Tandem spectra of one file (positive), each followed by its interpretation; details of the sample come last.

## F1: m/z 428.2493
83.0499 221 C5H7O+
87.0448 654 C4H7O2+
89.0604 999 C4H9O2+
99.0447 516 C5H7O2+
111.0446 559 C6H7O2+
125.0602 139 C7H9O2+
131.0707 199 C6H11O3+
133.0862 577 C6H13O3+
151.0968 141 C6H15O4+
155.0706 323 C8H11O3+
173.0816 113 C8H13O4+
175.0971 110 C8H15O4+
261.1340 103
347.1135 160
375.1045 138
375.1489 111
393.1140 186
411.2227 989 C18H35O10+
Best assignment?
Ion C18H38NO10+, likely [M+NH4]+ of C18H34O10; structure open. (p = 0.97). RT 175 s.

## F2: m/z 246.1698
95.0498 773 C6H7O+
95.0865 144 C7H11+
99.0447 999 C5H7O2+
109.0653 339 C7H9O+
135.0807 260 C9H11O+
143.1069 348 C8H15O2+
151.1120 343 C10H15O+
153.0913 676 C9H13O2+
164.1073 598 C10H14NO+
165.0917 355 C10H13O2+
169.1224 519 C10H17O2+
183.1018 204 C10H15O3+
193.0861 339
193.1234 154 C12H17O2+
211.0970 508
211.1330 699 C12H19O3+
228.1585 195
229.1073 412
Annotation?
The ion is C12H24NO4+. (p = 1.00). RT 180 s.

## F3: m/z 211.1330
93.0706 89 C7H9+
95.0498 555 C6H7O+
95.0862 50 C7H11+
99.0447 999 C5H7O2+
107.0861 54 C8H11+
109.0653 257 C7H9O+
111.0811 38
123.0808 43 C8H11O+
133.1014 96 C10H13+
135.0807 161 C9H11O+
151.0754 46 C9H11O2+
151.1121 129 C10H15O+
153.0912 213 C9H13O2+
165.0910 56 C10H13O2+
169.1225 283 C10H17O2+
175.1122 54 C12H15O+
193.1216 47
211.1324 51 C12H19O3+ precursor
What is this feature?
The ion is C12H19O3+. (p = 1.00) May be an in-source fragment of F2. RT 180 s.

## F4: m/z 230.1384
85.0291 30
86.0971 220
112.0761 291 C6H10NO+
145.0497 49
166.1228 135 C10H16NO+
170.1177 258
194.1178 649 C11H16NO2+
212.1283 999 C11H18NO3+
230.1386 402 C11H20NO4+ precursor
Annotation?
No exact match. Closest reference: swainsonine, OC1CN2CCCC(O)C2C1O ([M+H]+ 174.1125), shifted by +56.0262 (+C3H4O). (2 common, 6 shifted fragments) Ion C11H20NO4+, neutral C11H19NO4. The formula is firmer than the structure. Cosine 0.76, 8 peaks. RT 183 s.

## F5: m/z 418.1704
99.0447 240 C5H7O2+
231.1024 315
245.1172 272
259.0970 280 C15H15O4+
273.1131 437 C16H17O4+
277.1072 349 C15H17O5+
291.1233 363 C16H19O5+
301.1075 410 C17H17O5+
319.1183 821 C17H19O6+
337.0916 282
337.1288 750 C17H21O7+
347.1125 551
347.1502 399
355.1370 253
365.1233 999 C18H21O8+
365.1607 337
383.0953 266
383.1350 996 C18H23O9+
Annotation?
Ion C18H28NO10+, likely [M+NH4]+ of C18H24O10; structure open. (p = 0.92). RT 185 s.

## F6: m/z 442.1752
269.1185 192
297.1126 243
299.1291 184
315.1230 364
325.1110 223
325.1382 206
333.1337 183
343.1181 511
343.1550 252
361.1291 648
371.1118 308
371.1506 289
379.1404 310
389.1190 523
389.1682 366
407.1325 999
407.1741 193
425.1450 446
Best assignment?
No confident match or formula. RT 189 s.

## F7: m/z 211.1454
86.0971 115 C5H12N+
93.0705 29 C7H9+
95.0497 45 C6H7O+
98.0606 75 C5H8NO+
99.0446 189 C5H7O2+
109.0653 82 C7H9O+
114.0918 77 C6H12NO+
133.1015 35 C10H13+
135.0807 40 C9H11O+
138.1280 48 C9H16N+
151.1121 31 C10H15O+
153.0912 125 C9H13O2+
166.1229 34 C10H16NO+
169.1225 46 C10H17O2+
183.1495 118 C10H19N2O+
193.1219 27
194.1180 28 C11H16NO2+
211.1444 999 C11H19N2O2+ precursor
Best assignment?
Ion C11H19N2O2+, likely [M+H]+ of C11H18N2O2; structure open. (p = 0.98). RT 192 s.

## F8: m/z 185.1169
79.0549 225 C6H7+
81.0706 403 C6H9+
85.0654 543 C5H9O+
93.0705 253 C7H9+
95.0861 226 C7H11+
97.0653 189 C6H9O+
97.1017 225 C7H13+
99.0446 150 C5H7O2+
107.0861 715 C8H11+
109.0653 862 C7H9O+
121.1016 473 C9H13+
123.0809 248 C8H11O+
125.0600 290 C7H9O2+
125.0964 754 C8H13O+
131.0858 313 C10H11+
139.1118 303 C9H15O+
149.0963 441 C10H13O+
167.1069 999 C10H15O2+
Identity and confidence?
Ion C10H17O3+, likely [M+H]+ of C10H16O3; structure open. (p = 0.89). RT 193 s.
Structure candidates for C10H16O3 [M+H]+, most likely first: 3-isopropenyl-6-oxoheptanoic acid, C=C(C)C(CCC(C)=O)CC(=O)O 14%; something else 86%

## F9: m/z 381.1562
143.0857 430 C11H11+
173.0964 461 C12H13O+
187.1116 475 C13H15O+
211.1115 425
215.1080 414 C14H15O2+
229.1224 649 C15H17O2+
243.1015 543
253.1230 548 C17H17O2+
257.1156 447
271.1334 550 C17H19O3+
289.1089 438 C16H17O5+
299.1292 761 C18H19O4+
317.1399 999 C18H21O5+
327.1234 534 C19H19O5+
335.1520 428
345.1358 814 C19H21O6+
363.1476 910
381.1569 858 C19H25O8+ precursor
What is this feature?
Ion C19H25O8+, likely [M+H]+ of C19H24O8; structure open. (p = 0.92). RT 193 s.

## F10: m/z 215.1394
86.0607 115 C4H8NO+
86.0971 88 C5H12N+
112.0761 999 C6H10NO+
133.0763 84 C8H9N2+
215.1392 101 C10H19N2O3+ precursor
Which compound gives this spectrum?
Ion C10H19N2O3+, likely [M+H]+ of C10H18N2O3; structure open. Class: Carboxylic acids and derivatives. (p = 0.86). RT 194 s.

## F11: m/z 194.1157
87.0447 999 C4H7O2+
135.0443 72
194.1172 201 C9H17NNaO2+ precursor
What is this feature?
The ion is C9H17NNaO2+. Another ion of the same compound would help confirm this. (p = 0.95). RT 198 s.

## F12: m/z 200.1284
154.1228 553 C9H16NO+
182.1177 999 C10H16NO2+
200.1283 102 C10H18NO3+ precursor
Identity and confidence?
Ion C10H18NO3+, likely [M+H]+ of C10H17NO3; structure open. (p = 0.92). RT 199 s.

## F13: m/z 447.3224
93.0706 79 C7H9+
95.0862 61 C7H11+
107.0861 130 C8H11+
131.0860 60 C10H11+
138.1279 999 C9H16N+
145.0652 138 C10H9O+
151.0756 97 C9H11O2+
155.1546 70 C9H19N2+
159.0806 65 C11H11O+
159.1171 142 C12H15+
201.1274 238 C14H17O+
212.1656 104 C12H22NO2+
305.2227 515 C18H29N2O2+
355.2745 533 C23H35N2O+
373.2854 648 C23H37N2O2+
379.2597 187 C21H35N2O4+
429.3120 774 C26H41N2O3+
447.3228 905 C26H43N2O4+ precursor
Which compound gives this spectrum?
The ion is C26H43N2O4+. (p = 1.00). RT 200 s.

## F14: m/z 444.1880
89.0604 508 C4H9O2+
99.0446 492 C5H7O2+
103.0395 377 C4H7O3+
127.0757 390 C7H11O2+
133.0861 328 C6H13O3+
299.1284 348 C18H19O4+
303.1235 312 C17H19O5+
317.1396 398 C18H21O5+
327.1238 282 C19H19O5+
345.1340 753 C19H21O6+
345.1706 279
363.1448 688 C19H23O7+
373.1259 443
373.1666 272
381.1116 285
381.1597 283
391.1378 922
409.1512 999 C20H25O9+
What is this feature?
The ion is C20H30NO10+. (p = 1.00). RT 201 s.

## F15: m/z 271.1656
83.0611 57 C4H7N2+
83.0862 59 C6H11+
84.0451 418 C4H6NO+
100.1126 882 C6H14N+
126.0553 60 C6H8NO2+
129.0662 54 C5H9N2O2+
130.0502 832 C5H8NO3+
165.1389 189 C10H17N2+
166.1229 999 C10H16NO+
172.0606 123 C7H10NO4+
183.1495 424 C10H19N2O+
211.1444 307 C11H19N2O2+
212.1283 208 C11H18NO3+
225.1600 496 C12H21N2O2+
229.1549 297 C11H21N2O3+
253.1551 210 C13H21N2O3+
271.1666 418 C13H23N2O4+ precursor
Best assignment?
Ion C13H23N2O4+, likely [M+H]+ of C13H22N2O4; structure open. Class: Carboxylic acids and derivatives. (p = 0.92). RT 203 s.
Structure candidates for C13H22N2O4 [M+H]+, most likely first: CC(=O)NC(CCC(=O)NC1CCCCC1)C(=O)O (in silico) 12%; something else 88%

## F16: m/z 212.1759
152.1436 462 C10H18N+
170.1543 999 C10H20NO+
194.1177 69
212.1761 767 C11H22N3O+ precursor
Which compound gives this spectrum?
Ion C11H22N3O+, likely [M+H]+ of C11H21N3O; structure open. (p = 0.82). RT 204 s.

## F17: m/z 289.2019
93.0706 693 C7H9+
95.0863 146 C7H11+
107.0861 529 C8H11+
109.1018 208 C8H13+
121.0652 156 C8H9O+
123.1172 182 C9H15+
133.1015 464 C10H13+
139.0756 999 C8H11O2+
141.0547 179 C7H9O3+
151.1120 225 C10H15O+
153.0913 845 C9H13O2+
157.0864 240 C8H13O3+
161.0962 160
169.1226 241 C10H17O2+
179.1070 819
195.1385 154 C12H19O2+
197.1175 483
235.1694 241 C15H23O2+
Identity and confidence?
The ion is C15H29O5+. (p = 0.94). RT 205 s.

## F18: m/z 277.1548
124.0761 152 C7H10NO+
127.0506 88 C5H7N2O2+
133.1015 76 C10H13+
134.0967 210 C9H12N+
136.0758 95 C8H10NO+
140.0947 181
141.0659 128 C6H9N2O2+
142.0740 579
143.0859 80 C11H11+
159.1170 86 C12H15+
160.0759 220 C10H10NO+
172.1121 100 C12H14N+
203.1187 865 C12H15N2O+
231.1524 239
233.1293 368 C13H17N2O2+
244.1211 73
259.1452 588 C15H19N2O2+
277.1558 999 C15H21N2O3+ precursor
Which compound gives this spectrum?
The ion is C15H21N2O3+. (p = 0.95). RT 206 s.

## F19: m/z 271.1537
95.0498 232 C6H7O+
95.0861 232 C7H11+
99.0446 999 C5H7O2+
107.0860 343 C8H11+
109.0653 510 C7H9O+
133.1014 263 C10H13+
135.0806 374 C9H11O+
141.0912 209 C8H13O2+
151.1121 213 C10H15O+
153.0912 405 C9H13O2+
159.0806 906 C11H11O+
175.1120 317 C12H15O+
179.1070 259 C11H15O2+
189.1278 298 C13H17O+
207.1020 206 C12H15O3+
217.1225 510 C14H17O2+
235.1327 687
253.1436 257 C14H21O4+
Which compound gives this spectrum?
Ion C14H23O5+, likely [M+H]+ of C14H22O5; structure open. (p = 0.91). RT 209 s.

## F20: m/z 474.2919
81.0707 98 C6H9+
83.0503 56 C5H7O+
87.0447 152 C4H7O2+
89.0604 999 C4H9O2+
99.0812 137 C6H11O+
103.0396 321 C4H7O3+
103.0761 167 C5H11O2+
117.0915 281 C6H13O2+
133.0863 805 C6H13O3+
143.1066 102 C8H15O2+
147.1029 61 C7H15O3+
177.1124 250 C8H17O4+
283.1751 330
329.1395 69
375.1439 91
393.1565 89
421.1458 127
439.1600 113
Best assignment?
Ion C20H44NO11+, likely [M+NH4]+ of C20H40O11; structure open. (p = 0.94). RT 210 s.

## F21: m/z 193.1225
79.0550 39
88.0223 133
91.0549 54 C7H7+
93.0705 96 C7H9+
95.0499 31
105.0704 70 C8H9+
107.0861 132 C8H11+
117.0703 53 C9H9+
119.0861 35
123.0809 45 C8H11O+
133.1015 124 C10H13+
135.0807 999 C9H11O+
147.1170 39
151.1122 36
165.1277 41 C11H17O+
175.0393 89
175.1119 118 C12H15O+
193.1219 62 C12H17O2+ precursor
Annotation?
The ion is C12H17O2+. (p = 1.00). RT 212 s.

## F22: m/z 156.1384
81.0706 61 C6H9+
86.0608 48 C4H8NO+
86.0971 213 C5H12N+
93.0706 74 C7H9+
95.0863 63 C7H11+
97.0652 82 C6H9O+
97.1019 141 C7H13+
100.0764 50 C5H10NO+
102.0920 138 C5H12NO+
110.0688 48
110.1053 29
111.1173 39 C8H15+
114.0918 331 C6H12NO+
114.1285 38 C7H16N+
121.1015 113 C9H13+
128.1439 28 C8H18N+
139.1119 163 C9H15O+
156.1389 999 C9H18NO+ precursor
Annotation?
The ion is C9H18NO+. (p = 1.00). RT 212 s.

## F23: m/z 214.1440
86.0971 50 C5H12N+
112.0762 49 C6H10NO+
168.1385 689 C10H18NO+
196.1335 999 C11H18NO2+
214.1440 147 C11H20NO3+ precursor
Which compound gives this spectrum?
Ion C11H20NO3+, likely [M+H]+ of C11H19NO3; structure open. (p = 0.96). RT 212 s.
Structure candidates for C11H19NO3 [M+H]+, most likely first: CNC(=O)C1CCC(C)(C(=O)O)C1(C)C 10%; CNC(=O)C1(C)CCC(C(=O)O)C1(C)C 4%; something else 86%

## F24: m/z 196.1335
86.0972 47 C5H12N+
112.0762 111 C6H10NO+
168.1386 999 C10H18NO+
196.1336 495 C11H18NO2+ precursor
Which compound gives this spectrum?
The ion is C11H18NO2+. (p = 1.00). RT 212 s.

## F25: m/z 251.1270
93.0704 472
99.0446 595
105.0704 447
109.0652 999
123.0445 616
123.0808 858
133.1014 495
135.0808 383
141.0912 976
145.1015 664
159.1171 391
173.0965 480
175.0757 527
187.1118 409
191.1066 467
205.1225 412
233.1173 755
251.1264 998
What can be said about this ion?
Unassigned. RT 215 s.

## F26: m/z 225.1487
93.0705 365 C7H9+
97.0654 388 C6H9O+
99.0446 999 C5H7O2+
105.0704 361 C8H9+
107.0860 428 C8H11+
111.0809 638 C7H11O+
119.0859 386 C9H11+
123.0809 380 C8H11O+
133.1014 354 C10H13+
147.1171 557 C11H15+
149.0963 612 C10H13O+
165.0912 369 C10H13O2+
167.1069 380 C10H15O2+
179.1068 373 C11H15O2+
189.1277 412 C13H17O+
207.1016 428
207.1381 774 C13H19O2+
225.1493 717 C13H21O3+ precursor
Best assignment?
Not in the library, but it fragments like 7-methylidene-10-oxo-4-propan-2-ylundec-5-enoic acid (C=C(C=CC(CCC(=O)O)C(C)C)CCC(C)=O) offset by -28.0313 = -C2H4. 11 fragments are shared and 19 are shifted. Likely C13H20O3, observed as [M+H]+. The link is tentative. RT 216 s.

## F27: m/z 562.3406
81.0706 94 C6H9+
87.0448 183 C4H7O2+
89.0604 999 C4H9O2+
99.0448 31
99.0810 165 C6H11O+
103.0395 327 C4H7O3+
103.0760 96 C5H11O2+
117.0914 110 C6H13O2+
131.0706 39
133.0862 785 C6H13O3+
143.1069 115 C8H15O2+
147.0656 34
147.1021 32
177.1124 194 C8H17O4+
187.1334 33
231.1592 35
371.2284 92 C16H35O9+
545.3196 49 C24H49O13+
What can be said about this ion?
Ion C24H52NO13+, likely [M+NH4]+ of C24H48O13; structure open. (p = 0.98). RT 216 s.

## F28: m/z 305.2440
88.0763 45 C4H10NO+
114.0918 85 C6H12NO+
132.1022 999 C6H14NO2+
200.1647 486 C11H22NO2+
305.2440 139 C15H33N2O4+ precursor
Which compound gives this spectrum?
Ion C15H33N2O4+, likely [M+H]+ of C15H32N2O4; structure open. Class: Carboxylic acids and derivatives. (p = 0.95). RT 216 s.

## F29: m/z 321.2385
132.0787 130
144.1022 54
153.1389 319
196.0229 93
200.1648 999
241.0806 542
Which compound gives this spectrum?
Unknown. RT 217 s.

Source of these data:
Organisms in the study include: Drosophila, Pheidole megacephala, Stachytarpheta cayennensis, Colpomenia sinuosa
MS platform: Q Exactive
Latitude and longitude as deposited: 21.64 N, 158.07 W
Method: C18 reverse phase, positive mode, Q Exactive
Extract: methanol (100%)
Material: seawater dissolved organic matter
Study: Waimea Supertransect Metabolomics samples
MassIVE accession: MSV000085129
